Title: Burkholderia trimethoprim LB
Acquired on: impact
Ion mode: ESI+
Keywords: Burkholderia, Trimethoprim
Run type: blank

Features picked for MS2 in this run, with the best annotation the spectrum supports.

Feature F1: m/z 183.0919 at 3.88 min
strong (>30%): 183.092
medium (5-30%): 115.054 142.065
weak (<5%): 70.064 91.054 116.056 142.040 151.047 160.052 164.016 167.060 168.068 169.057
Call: The ion is C12H11N2+. (p = 1.00).
Peaks:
  91.054: C7H7+ loss of C5H4N2
  115.054: C9H7+ loss of C3H4N2
  142.065: C10H8N+ loss of C2H3N
  167.060: C11H7N2+ loss of CH4
  168.068: C11H8N2+•
  183.092: precursor

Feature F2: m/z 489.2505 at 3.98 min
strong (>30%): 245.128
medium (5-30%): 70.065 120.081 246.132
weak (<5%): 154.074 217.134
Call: The ion is C28H33N4O4+. (p = 1.00).
Peaks:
  70.065: C4H8N+
  120.081: C8H10N+
  245.128: C14H17N2O2+

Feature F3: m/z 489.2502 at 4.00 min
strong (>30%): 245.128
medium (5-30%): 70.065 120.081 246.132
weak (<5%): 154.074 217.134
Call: The ion is C28H33N4O4+. Class: Carboxylic acids and derivatives. (p = 1.00).
Peaks:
  70.065: C4H8N+
  120.081: C8H10N+
  217.134: C13H17N2O+
  245.128: C14H17N2O2+

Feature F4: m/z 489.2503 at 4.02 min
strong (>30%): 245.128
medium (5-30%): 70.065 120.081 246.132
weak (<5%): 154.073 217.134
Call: The ion is C28H33N4O4+. (p = 1.00).
Peaks:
  70.065: C4H8N+
  120.081: C8H10N+
  245.128: C14H17N2O2+

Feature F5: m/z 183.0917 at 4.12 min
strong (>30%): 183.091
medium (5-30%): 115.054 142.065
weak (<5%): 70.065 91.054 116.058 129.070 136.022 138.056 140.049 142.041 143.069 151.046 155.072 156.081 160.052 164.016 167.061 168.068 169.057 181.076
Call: Harman, Cc1nccc2c1[nH]c1ccccc12; C12H10N2, [M+H]+. No standard was run. Class: Harmala alkaloids. (p = 0.90).
Peaks:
  91.054: C7H7+ loss of C5H4N2
  115.054: C9H7+ loss of C3H4N2
  129.070: C10H9+ loss of C2H2N2
  142.065: C10H8N+ loss of C2H3N
  167.061: C11H7N2+ loss of CH4
  168.068: C11H8N2+•
  183.091: precursor
Structure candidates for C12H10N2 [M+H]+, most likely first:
  0.90 Harman, Cc1nccc2c1[nH]c1ccccc12
  0.10 not listed

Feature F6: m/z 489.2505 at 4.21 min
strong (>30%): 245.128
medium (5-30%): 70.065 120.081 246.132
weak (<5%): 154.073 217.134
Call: The ion is C28H33N4O4+. Class: Carboxylic acids and derivatives. (p = 1.00).
Peaks:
  70.065: C4H8N+
  120.081: C8H10N+
  245.128: C14H17N2O2+

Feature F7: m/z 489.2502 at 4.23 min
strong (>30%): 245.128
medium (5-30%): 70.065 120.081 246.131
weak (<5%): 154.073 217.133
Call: The ion is C28H33N4O4+. (p = 1.00).
Peaks:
  70.065: C4H8N+
  120.081: C8H10N+
  245.128: C14H17N2O2+

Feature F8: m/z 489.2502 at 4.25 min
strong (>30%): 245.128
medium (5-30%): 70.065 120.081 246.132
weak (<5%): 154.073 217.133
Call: The ion is C28H33N4O4+. (p = 1.00).
Peaks:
  70.065: C4H8N+
  120.081: C8H10N+
  245.128: C14H17N2O2+

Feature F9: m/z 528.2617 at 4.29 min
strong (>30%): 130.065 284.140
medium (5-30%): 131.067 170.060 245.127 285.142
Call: The ion is C30H34N5O4+. Class: Carboxylic acids and derivatives. (p = 0.96).
Peaks:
  130.065: C9H8N+
  170.060: C11H8NO+
  245.127: C14H17N2O2+
  284.140: C16H18N3O2+

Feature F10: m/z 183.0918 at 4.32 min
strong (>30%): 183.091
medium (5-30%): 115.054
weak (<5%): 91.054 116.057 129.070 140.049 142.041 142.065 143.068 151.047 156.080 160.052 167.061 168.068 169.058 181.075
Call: Harman, Cc1nccc2c1[nH]c1ccccc12; C12H10N2, [M+H]+. No standard was run. Class: Harmala alkaloids. (p = 0.91).
Peaks:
  91.054: C7H7+ loss of C5H4N2
  115.054: C9H7+ loss of C3H4N2
  142.065: C10H8N+ loss of C2H3N
  156.080: C11H10N+ loss of HCN
  168.068: C11H8N2+•
  183.091: precursor
Structure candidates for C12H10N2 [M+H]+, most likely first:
  0.91 Harman, Cc1nccc2c1[nH]c1ccccc12
  0.09 not listed

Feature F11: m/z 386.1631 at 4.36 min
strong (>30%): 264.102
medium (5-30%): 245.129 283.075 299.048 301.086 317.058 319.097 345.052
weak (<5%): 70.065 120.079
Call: Best formula C21H24ClN3O2 as [M+H]+; not identified further.
Peaks:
  70.065: C4H8N+
  264.102: C17H14NO2+ loss of C4H11ClN2
  283.075: C17H14ClNO+•
  301.086: C17H16ClNO2+•

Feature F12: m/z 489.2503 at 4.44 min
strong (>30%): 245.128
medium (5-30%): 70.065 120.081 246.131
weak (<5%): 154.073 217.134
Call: The ion is C28H33N4O4+. (p = 1.00).
Peaks:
  70.065: C4H8N+
  120.081: C8H10N+
  245.128: C14H17N2O2+
